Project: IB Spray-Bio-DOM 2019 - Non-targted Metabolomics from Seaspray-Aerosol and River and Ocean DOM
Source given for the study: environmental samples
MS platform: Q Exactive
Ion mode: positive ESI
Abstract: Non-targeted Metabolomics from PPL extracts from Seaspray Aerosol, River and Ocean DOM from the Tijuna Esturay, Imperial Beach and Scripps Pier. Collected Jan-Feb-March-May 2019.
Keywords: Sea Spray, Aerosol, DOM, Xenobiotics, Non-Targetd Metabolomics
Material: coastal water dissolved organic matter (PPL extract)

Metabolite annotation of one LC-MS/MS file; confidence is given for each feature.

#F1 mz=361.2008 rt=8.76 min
    81.070 17 C6H9+
    95.086 15 C7H11+
    107.086 16 C8H11+
    119.086 12 C9H11+
    127.039 49 C6H7O3+
    133.101 14 C10H13+
    199.112 12 C14H15O+
    269.153 16 C18H21O2+
    301.180 12 C19H25O3+
    315.195 12 C20H27O3+
    329.176 19 C20H25O4+
    343.153 17
    343.191 17 C21H27O4+
    361.200 100 precursor
Composition C21H29O5+; not identified further.

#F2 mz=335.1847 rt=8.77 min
    81.070 17 C6H9+
    89.059 19
    107.086 17 C8H11+
    117.055 18 C5H9O3+
    133.101 16 C10H13+
    159.116 18 C12H15+
    171.117 16 C13H15+
    243.138 21 C16H19O2+
    257.154 16 C17H21O2+
    271.171 19
    289.180 18 C18H25O3+
    303.159 19 C18H23O4+
    317.175 30 C19H25O4+
    335.184 100 precursor
Ion formula probably C19H27O5+.

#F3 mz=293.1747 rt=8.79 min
    89.060 32
    107.086 30 C8H11+
    145.101 38 C11H13+
    159.117 32 C12H15+
    177.092 37 C11H13O2+
    187.111 29 C13H15O+
    191.107 30 C12H15O2+
    219.101 31 C13H15O3+
    233.117 30 C14H17O3+
    233.154 34 C15H21O2+
    237.113 46
    247.169 54 C16H23O2+
    275.165 75 C17H23O3+
    293.175 100 precursor
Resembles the [M+H]+ spectrum of parthenolide (C=C1C(=O)OC2C1CCC(C)=CCCC1(C)OC21, m/z 249.1485); the precursor differs by +C2H4O. Ion C17H25O4+, neutral C17H24O4. The scaffold is a hypothesis.

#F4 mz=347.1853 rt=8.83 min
    95.086 17 C7H11+
    109.101 17 C8H13+
    119.086 14 C9H11+
    133.101 13 C10H13+
    157.101 15 C12H13+
    241.179 28
    269.154 20 C18H21O2+
    283.170 17 C19H23O2+
    287.164 17 C18H23O3+
    301.180 25 C19H25O3+
    311.164 20 C20H23O3+
    315.161 13
    329.175 37 C20H25O4+
    347.184 100 precursor
Composition C20H27O5+; not identified further.

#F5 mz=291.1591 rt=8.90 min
    99.081 57 C6H11O+
    119.086 29 C9H11+
    151.076 32 C9H11O2+
    157.102 29 C12H13+
    161.060 49 C10H9O2+
    171.117 38 C13H15+
    185.133 32 C14H17+
    193.086 96 C11H13O3+
    231.138 38 C15H19O2+
    245.154 40 C16H21O2+
    249.185 43
    273.149 46 C17H21O3+
    273.186 71
    291.159 100 precursor
Composition C17H23O4+; not identified further.

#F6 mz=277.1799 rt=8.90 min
    81.070 22 C6H9+
    93.070 14 C7H9+
    119.086 14 C9H11+
    121.101 31 C9H13+
    137.060 29 C8H9O2+
    139.112 57 C9H15O+
    161.097 15 C11H13O+
    171.138 20 C10H19O2+
    183.138 46 C11H19O2+
    203.107 20 C13H15O2+
    231.138 17 C15H19O2+
    235.170 77 C15H23O2+
    259.169 14 C17H23O2+
    277.180 100 precursor
Composition C17H25O3+; not identified further.

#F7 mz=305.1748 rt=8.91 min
    107.086 21 C8H11+
    133.102 19 C10H13+
    145.101 19 C11H13+
    159.117 23 C12H15+
    171.117 20 C13H15+
    185.132 18 C14H17+
    199.112 19 C14H15O+
    227.143 18 C16H19O+
    245.117 20 C15H17O3+
    245.153 26 C16H21O2+
    259.169 24 C17H23O2+
    287.165 51 C18H23O3+
    287.201 22
    305.174 100 precursor
Composition C18H25O4+; not identified further.

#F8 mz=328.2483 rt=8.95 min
    81.070 4
    95.086 5
    98.060 3
    98.096 3
    99.080 5
    107.086 2 C8H11+
    123.081 5 C8H11O+
    135.117 3 C10H15+
    140.107 27 C8H14NO+
    141.091 5
    158.118 100 C8H16NO2+
    176.128 46 C8H18NO3+
    310.238 12 C18H32NO3+
    328.249 38 precursor
C18H33NO4, [M+H]+: CC(C)CC1NC(=O)CCCCCCCC(C)OC(=O)CC1O or an isomer (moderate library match).

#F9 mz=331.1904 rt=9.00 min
    81.070 14 C6H9+
    95.086 13 C7H11+
    105.070 15 C8H9+
    107.086 13 C8H11+
    119.086 14 C9H11+
    133.101 15 C10H13+
    171.117 15 C13H15+
    229.123 13 C15H17O2+
    267.174 13 C19H23O+
    285.148 16 C18H21O3+
    285.185 26 C19H25O2+
    313.144 15
    313.180 40 C20H25O3+
    331.190 100 precursor
Composition C20H27O4+; not identified further.

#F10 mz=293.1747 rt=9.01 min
    97.065 18 C6H9O+
    107.085 20 C8H11+
    121.102 18 C9H13+
    145.101 18 C11H13+
    149.096 24 C10H13O+
    159.117 21 C12H15+
    177.091 71 C11H13O2+
    191.107 21 C12H15O2+
    219.102 42 C13H15O3+
    229.159 26 C16H21O+
    237.112 100 C13H17O4+
    247.170 26 C16H23O2+
    275.164 48 C17H23O3+
    293.175 78 precursor
Composition C17H25O4+; not identified further.

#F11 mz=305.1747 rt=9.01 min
    91.054 17 C7H7+
    95.085 17 C7H11+
    107.086 19 C8H11+
    119.085 19 C9H11+
    145.101 16 C11H13+
    147.117 17 C11H15+
    227.143 17 C16H19O+
    231.138 16 C15H19O2+
    245.118 17 C15H17O3+
    245.153 29 C16H21O2+
    259.169 40 C17H23O2+
    287.164 47 C18H23O3+
    287.200 16
    305.173 100 precursor
Composition C18H25O4+; not identified further.

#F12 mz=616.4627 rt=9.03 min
    99.081 5 C6H11O+
    101.096 3
    115.076 10 C6H11O2+
    117.091 100 C6H13O2+
    121.101 2
    133.085 2
    135.102 2
    157.123 2
    173.132 3
    175.133 39 C9H19O3+
    229.143 2
    233.175 13 C12H25O4+
    291.217 4 C15H31O5+
    599.430 4
[M+NH4]+ of C30H62O11: PPG (10), CC(O)COC(C)COC(C)COC(C)COC(C)COC(C)COC(C)COC(C)COC(C)COC(C)CO, or an isomer much like it. Class: Organooxygen compounds.
Chance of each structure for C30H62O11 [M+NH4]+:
  PPG (10), CC(O)COC(C)COC(C)COC(C)COC(C)COC(C)COC(C)COC(C)COC(C)COC(C)CO (0.47)
  CC(O)COC(C)COC(C)COC(C)COC(C)COCC(C)OCC(C)OCC(C)OCC(C)OCC(C)O (0.10)
  something else (0.43)

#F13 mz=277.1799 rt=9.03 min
    109.101 2
    159.117 1
    161.096 2
    171.138 100 C10H19O2+
    177.128 2
    179.107 13 C11H15O2+
    203.107 2
    217.122 1
    219.138 3
    231.138 2
    235.169 100 C15H23O2+
    259.133 1
    259.170 1
    277.180 98 precursor
Composition C17H25O3+; not identified further.

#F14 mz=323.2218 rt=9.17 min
    81.070 44 C6H9+
    93.070 52 C7H9+
    95.086 42 C7H11+
    105.070 43 C8H9+
    119.086 48 C9H11+
    121.101 77 C9H13+
    133.101 100 C10H13+
    135.117 49 C10H15+
    145.101 41 C11H13+
    147.117 80 C11H15+
    155.107 41 C9H15O2+
    213.164 91 C16H21+
    231.175 99 C16H23O+
    323.222 71 precursor
Composition C19H31O4+; not identified further.

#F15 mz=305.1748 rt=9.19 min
    93.070 22 C7H9+
    107.086 43 C8H11+
    109.065 32 C7H9O+
    121.101 24 C9H13+
    145.101 23 C11H13+
    159.117 22 C12H15+
    163.075 28 C10H11O2+
    171.117 20 C13H15+
    195.101 30 C11H15O3+
    245.154 33 C16H21O2+
    259.170 36 C17H23O2+
    287.164 63 C18H23O3+
    287.201 27
    305.173 100 precursor
Composition C18H25O4+; not identified further.

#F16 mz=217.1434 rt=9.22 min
    79.054 7 C6H7+
    81.070 5 C6H9+
    83.086 18 C6H11+
    93.070 7 C7H9+
    97.101 72 C7H13+
    107.085 29 C8H11+
    111.080 2
    125.096 100 C8H13O+
    135.080 22 C9H11O+
    153.091 18 C9H13O2+
    157.122 9 C9H17O2+
    171.102 4 C9H15O3+
    185.117 3
    203.128 53 C10H19O4+
C11H21O4+; most likely C11H20O4 as [M+H]+. No structure assigned. Class: Fatty Acyls.
Chance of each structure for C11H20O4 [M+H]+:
  Dimethyl azelate, COC(=O)CCCCCCCC(=O)OC (0.58)
  10-Methoxy-10-oxodecanoic acid, COC(=O)CCCCCCCCC(=O)O (0.04)
  something else (0.38)

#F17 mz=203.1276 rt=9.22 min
    79.054 7 C6H7+
    81.070 6 C6H9+
    83.086 21 C6H11+
    93.070 7 C7H9+
    97.101 82 C7H13+
    107.085 29 C8H11+
    111.080 3
    125.096 100 C8H13O+
    135.080 19 C9H11O+
    153.091 14 C9H13O2+
    157.122 7 C9H17O2+
    171.101 4 C9H15O3+
    189.112 3
    203.128 31 precursor
Composition C10H19O4+; not identified further. Possibly formed in the source.

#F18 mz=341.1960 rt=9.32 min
    83.049 11 C5H7O+
    101.060 13 C5H9O2+
    107.049 46 C7H7O+
    119.070 9 C5H11O3+
    149.060 44 C9H9O2+
    159.081 3
    161.081 4 C7H13O4+
    163.112 30 C11H15O+
    165.091 7 C10H13O2+
    207.102 6 C12H15O3+
    225.112 5 C12H17O4+
    267.123 100 C14H19O5+
    285.133 7 C14H21O6+
    323.185 18 C18H27O5+
Composition C18H29O6+; not identified further. Class: Benzene and substituted derivatives.

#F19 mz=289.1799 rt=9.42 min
    88.076 22
    106.087 20
    119.086 20 C9H11+
    133.101 21 C10H13+
    145.101 20 C11H13+
    149.060 34 C9H9O2+
    159.117 26 C12H15+
    171.117 29 C13H15+
    173.133 22 C13H17+
    187.112 25 C13H15O+
    187.148 21 C14H19+
    229.159 53 C16H21O+
    271.169 57 C18H23O2+
    289.180 100 precursor
Composition C18H25O3+; not identified further.

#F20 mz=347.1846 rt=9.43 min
    81.070 12 C6H9+
    91.054 18 C7H7+
    95.086 12 C7H11+
    105.070 12 C8H9+
    107.086 12 C8H11+
    121.101 11 C9H13+
    159.117 13 C12H15+
    171.117 11 C13H15+
    203.107 11 C13H15O2+
    269.155 10
    283.170 10 C19H23O2+
    301.180 13 C19H25O3+
    329.175 21 C20H25O4+
    347.184 100 precursor
Ion formula probably C20H27O5+.

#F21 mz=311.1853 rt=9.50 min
    109.065 20 C7H9O+
    135.080 9 C9H11O+
    151.075 9 C9H11O2+
    153.055 9 C8H9O3+
    191.107 12 C12H15O2+
    192.110 8
    193.123 43 C12H17O2+
    209.117 100 C12H17O3+
    219.137 10 C14H19O2+
    237.112 72 C13H17O4+
    255.123 14 C13H19O5+
    261.149 13 C16H21O3+
    266.183 42
    293.175 10 C17H25O4+
Composition C17H27O5+; not identified further.

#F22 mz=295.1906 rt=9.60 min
    83.086 10 C6H11+
    85.029 81 C4H5O2+
    101.023 42 C4H5O3+
    133.101 11 C10H13+
    139.112 24 C9H15O+
    161.096 11 C11H13O+
    165.055 12 C9H9O3+
    175.112 33 C12H15O+
    179.107 9 C11H15O2+
    193.122 33 C12H17O2+
    203.107 13
    221.117 100 C13H17O3+
    239.128 22 C13H19O4+
    295.191 25 precursor
C17H27O4+; most likely C17H26O4 as [M+H]+. No structure assigned.

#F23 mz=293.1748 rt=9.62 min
    149.096 36 C10H13O+
    163.112 81 C11H15O+
    187.148 21 C14H19+
    191.107 32 C12H15O2+
    209.117 25 C12H17O3+
    215.143 38 C15H19O+
    229.159 37 C16H21O+
    233.154 20 C15H21O2+
    237.113 30 C13H17O4+
    247.169 54 C16H23O2+
    257.154 25 C17H21O2+
    261.149 27 C16H21O3+
    275.165 100 C17H23O3+
    293.175 36 precursor
Composition C17H25O4+; not identified further.

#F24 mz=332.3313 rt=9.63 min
    91.054 60 C7H7+
    95.086 7 C7H11+
    109.101 5 C8H13+
    119.086 34 C9H11+
    121.101 4 C9H13+
    135.117 13 C10H15+
    136.112 13 C9H14N+
    156.175 20 C10H22N+
    158.191 9 C10H24N+
    184.206 19 C12H26N+
    186.222 8 C12H28N+
    191.179 6 C14H23+
    240.269 25 C16H34N+
    332.332 100 precursor
Composition C23H42N+; not identified further.

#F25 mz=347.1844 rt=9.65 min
    81.070 8 C6H9+
    91.054 13 C7H7+
    93.070 8 C7H9+
    95.086 8 C7H11+
    105.070 7 C8H9+
    107.086 8 C8H11+
    119.086 8 C9H11+
    121.101 9 C9H13+
    145.101 8 C11H13+
    291.121 8
    315.195 11
    317.213 13
    329.175 11 C20H25O4+
    347.184 100 precursor
Composition C20H27O5+; not identified further.

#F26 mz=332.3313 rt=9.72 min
    91.054 45 C7H7+
    95.086 1
    119.086 4 C9H11+
    136.112 2 C9H14N+
    156.175 2 C10H22N+
    158.190 1
    184.206 2 C12H26N+
    186.221 1
    199.096 2
    240.269 26 C16H34N+
    332.333 100 precursor
Composition C23H42N+; not identified further. Class: Benzene and substituted derivatives.

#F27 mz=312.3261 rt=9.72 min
    81.070 2 C6H9+
    85.065 2 C5H9O+
    95.086 3 C7H11+
    99.081 11 C6H11O+
    109.101 1
    127.112 3 C8H15O+
    155.143 44 C10H19O+
    158.191 5 C10H24N+
    172.170 1
    186.222 2 C12H28N+
    210.121 2
    238.114 1
    277.216 1
    312.327 100 precursor
Composition C20H42NO+; not identified further. Possibly formed in the source.

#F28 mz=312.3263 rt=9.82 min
    81.070 1
    85.065 2
    95.086 2
    98.984 2
    99.080 1
    107.086 2
    109.101 2
    127.112 62 C8H15O+
    155.143 7 C10H19O+
    186.222 6 C12H28N+
    210.121 2
    238.115 2
    277.216 2
    312.327 100 precursor
Composition C20H42NO+; not identified further. Possibly formed in the source.

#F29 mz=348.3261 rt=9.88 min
    81.070 5 C6H9+
    91.054 28 C7H7+
    95.086 6 C7H11+
    109.101 5 C8H13+
    130.159 8 C8H20N+
    155.143 5 C10H19O+
    156.175 6 C10H22N+
    158.191 5 C10H24N+
    211.206 6 C14H27O+
    219.175 100 C15H23O+
    240.269 6 C16H34N+
    256.264 6 C16H34NO+
    312.326 26
    348.330 37 precursor
Composition C23H42NO+; not identified further.

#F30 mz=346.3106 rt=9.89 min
    81.070 2 C6H9+
    91.054 45 C7H7+
    95.086 2
    109.101 1
    123.117 1
    127.112 2 C8H15O+
    141.127 6 C9H17O+
    155.143 4 C10H19O+
    184.206 1
    211.206 6 C14H27O+
    254.248 29 C16H32NO+
    305.175 1
    310.312 1
    346.312 100 precursor
C23H40NO+; most likely C23H40NO as [M]+. No structure assigned. Class: Benzene and substituted derivatives.
Chance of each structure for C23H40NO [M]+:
  CC(=O)CCCCCCCCCCCC[N+](C)(C)Cc1ccccc1 (0.06)
  CCCCCCCCCCCC(=O)CC[N+](C)(C)Cc1ccccc1 (in silico) (0.04)
  CCCCCCCCC(=O)CCCCC[N+](C)(C)Cc1ccccc1 (in silico) (0.03)
  something else (0.87)
